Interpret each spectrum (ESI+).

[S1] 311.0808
311.0808:100[precursor] 156.0768:57[C6H10N3O2+] 156.0114:48[C6H6NO2S+] 108.0444:25[C6H6NO+] 245.1033:18[C12H13N4O2+ loss of H2O2S] 218.0231:10[C6H8N3O4S+ loss of C6H7N] 155.0690:3 230.0799:3 154.0611:3[C6H8N3O2+] 173.0583:3 157.0800:2 127.0502:2[C5H7N2O2+] 110.0600:2[C6H8NO+] 157.0149:2 246.1071:2 109.0477:1 236.0337:1
Annotation?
Sulfadimethoxine, C12H14N4O4S, [M+H]+, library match (level 2). SMILES n1c(NS(=O)(=O)c2ccc(N)cc2)cc(OC)nc1OC The isomer Sulfadoxine (COc1ncnc(NS(=O)(=O)c2ccc(N)cc2)c1OC) fits about as well. Belongs to Benzene and substituted derivatives. Eluted at 227 s.

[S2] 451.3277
451.3280:100[precursor] 110.0713:26[C5H8N3+] 156.0768:18[C6H10N3O2+] 405.3225:13[C23H41N4O2+ loss of CH2O2] 388.2958:11[C23H38N3O2+ loss of CH5NO2] 112.0869:3[C5H10N3+] 406.3034:3 407.3384:2[C23H43N4O2+ loss of CO2] 371.2694:2[C23H35N2O2+ loss of CH8N2O2] 265.2023:2[C14H25N4O+] 107.0855:2[C8H11+] 160.0427:2 406.3311:2 389.3001:2 370.2855:2[C23H36N3O+ loss of CH7NO3] 434.3005:1[C24H40N3O4+ loss of NH3] 170.1174:1[C9H16NO2+] 118.0862:1[C5H12NO2+] 407.3085:1 124.1120:1 433.3177:1 135.0804:1 109.1012:1 125.0960:1 390.3121:1 111.0746:1 135.1169:1
Identity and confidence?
C24H43N4O4+; most likely C24H42N4O4 as [M+H]+. No structure assigned. Class: Carboxylic acids and derivatives. Eluted at 244 s.

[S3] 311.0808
311.0808:100[precursor] 156.0769:52[C6H10N3O2+] 156.0114:43[C6H6NO2S+] 108.0444:24[C6H6NO+] 245.1034:16[C12H13N4O2+ loss of H2O2S] 218.0231:10[C6H8N3O4S+ loss of C6H7N] 101.0598:4 230.0797:3 173.0584:3 155.0690:3 157.0801:3 154.0611:2[C6H8N3O2+] 127.0503:2[C5H7N2O2+] 157.0149:2 110.0602:2[C6H8NO+] 246.1062:1 236.0333:1 109.0478:1 141.0533:1 123.0804:1 133.0759:1
Best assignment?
[M+H]+ of Sulfadimethoxine (C12H14N4O4S); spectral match. COc1cc(NS(=O)(=O)c2ccc(N)cc2)nc(OC)n1 The isomer Sulfadoxine (COc1ncnc(NS(=O)(=O)c2ccc(N)cc2)c1OC) fits about as well. (Benzene and substituted derivatives). Eluted at 232 s.

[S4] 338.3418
338.3419:100[precursor] 321.3154:37[C22H41O+ loss of NH3] 303.3048:24[C22H39+ loss of H2O + NH3] 121.1012:14[C9H13+] 109.1012:14[C8H13+] 135.1169:13[C10H15+] 114.0915:12[C6H12NO+] 111.1169:11[C8H15+] 149.1326:11[C11H17+] 111.0805:8 163.1481:7[C12H19+] 107.0855:6 123.1168:6[C9H15+] 100.0757:5 322.3193:5 125.0960:5 142.1227:5[C8H16NO+] 125.1324:5[C9H17+] 177.1638:4[C13H21+] 314.0456:4 184.1695:4[C11H22NO+] 191.1792:4 128.1069:4[C7H14NO+] 314.0263:4 304.3075:4 314.0080:3 170.1541:3[C10H20NO+] 254.2478:3[C16H32NO+ loss of C6H12] 139.1116:3[C9H15O+] 198.1853:3[C12H24NO+] 313.9930:3 137.1324:3[C10H17+] 195.1737:3[C13H23O+] 296.2954:2[C19H38NO+ loss of C3H6] 212.2010:2[C13H26NO+] 247.2417:2
Identity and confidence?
Tentative: FA 22:1 amide (C22H43NO, [M+H]+). Eluted at 533 s.

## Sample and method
Species: Mus musculus
Acquired on: Q Exactive
Preparation in this study: Culture extracted with methanol-water (1:1), fractionated by C18 reversed-phase chromatography; fractions analysed on Q Exactive, ESI positive, C18 column, sulfadimethoxine internal standard.
Sample: extract: methanol-water (1:1), C18 fractions; method: Q Exactive, C18 reverse phase, ESI positive, data-dependent MS/MS; material: primary neuronal culture
Data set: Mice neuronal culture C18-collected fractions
